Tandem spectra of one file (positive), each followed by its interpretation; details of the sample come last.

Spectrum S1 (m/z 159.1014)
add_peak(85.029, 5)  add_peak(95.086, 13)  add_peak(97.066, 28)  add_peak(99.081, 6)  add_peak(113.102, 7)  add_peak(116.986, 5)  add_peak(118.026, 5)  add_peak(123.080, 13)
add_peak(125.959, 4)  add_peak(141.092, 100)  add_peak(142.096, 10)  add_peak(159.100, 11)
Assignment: C8H15O3+; most likely C8H14O3 as [M+H]+. No structure assigned. (p = 0.98). RT = 61 s.
Chance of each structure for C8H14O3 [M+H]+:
  7-keto-n-caprylic acid, CC(=O)CCCCCC(=O)O, p=10%
  not listed, p=90%
Peaks:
  159.100: C8H15O3+ precursor
  141.092: C8H13O2+ loss of H2O
  123.080: C8H11O+ loss of 2 H2O
  99.081: C6H11O+ loss of C2H4O2
  97.066: C6H9O+ loss of C2H6O2
  95.086: C7H11+ loss of CH2O2 + H2O
  85.029: C4H5O2+ loss of C4H10O

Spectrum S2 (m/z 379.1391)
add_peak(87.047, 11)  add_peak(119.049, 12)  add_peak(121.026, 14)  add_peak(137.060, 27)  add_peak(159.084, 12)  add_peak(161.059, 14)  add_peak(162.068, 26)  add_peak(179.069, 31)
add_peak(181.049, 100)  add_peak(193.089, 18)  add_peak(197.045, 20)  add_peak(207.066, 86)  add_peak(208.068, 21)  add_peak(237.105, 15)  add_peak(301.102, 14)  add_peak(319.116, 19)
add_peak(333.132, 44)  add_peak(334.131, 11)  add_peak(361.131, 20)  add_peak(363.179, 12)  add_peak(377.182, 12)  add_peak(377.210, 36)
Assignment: The ion is C19H23O8+. (p = 0.96). RT = 161 s.
Chance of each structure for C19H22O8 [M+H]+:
  COc1cc(O)c2c(c1)C(O)C(O)CC1OC1C(=O)C=CCC(C)OC2=O, p=10%
  COC(=O)c1ccc(OC(CO)C(O)c2ccc(O)c(OC)c2)c(OC)c1, p=3%
  not listed, p=87%
Peaks:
  333.132: C18H21O6+ loss of CH2O2
  319.116: C17H19O6+ loss of C2H4O2
  207.066: C11H11O4+ loss of C8H12O4
  197.045: C9H9O5+ loss of C10H14O3
  181.049: C9H9O4+ loss of C10H14O4
  162.068: C10H10O2+•
  161.059: C10H9O2+
  137.060: C8H9O2+
  119.049: C8H7O+

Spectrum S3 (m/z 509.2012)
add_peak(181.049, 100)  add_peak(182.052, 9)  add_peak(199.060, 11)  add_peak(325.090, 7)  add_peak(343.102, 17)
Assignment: C25H33O11+; most likely C25H32O11 as [M+H]+. No structure assigned. (p = 0.98). RT = 189 s.
Peaks:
  343.102: C15H19O9+ loss of C10H14O2
  325.090: C15H17O8+ loss of C10H16O3
  199.060: C9H11O5+
  181.049: C9H9O4+

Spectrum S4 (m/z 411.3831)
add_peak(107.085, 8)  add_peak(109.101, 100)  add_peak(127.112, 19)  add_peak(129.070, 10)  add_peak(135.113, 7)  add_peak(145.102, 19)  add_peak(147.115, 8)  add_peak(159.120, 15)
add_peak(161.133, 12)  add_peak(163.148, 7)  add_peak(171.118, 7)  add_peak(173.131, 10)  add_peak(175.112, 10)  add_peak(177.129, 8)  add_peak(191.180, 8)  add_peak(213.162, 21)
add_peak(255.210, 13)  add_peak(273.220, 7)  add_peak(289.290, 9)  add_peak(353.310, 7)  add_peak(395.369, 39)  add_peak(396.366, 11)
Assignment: The ion is C26H51O3+. (p = 0.91). RT = 492 s.
Peaks:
  191.180: C14H23+
  163.148: C12H19+
  161.133: C12H17+
  145.102: C11H13+
  127.112: C8H15O+
  109.101: C8H13+
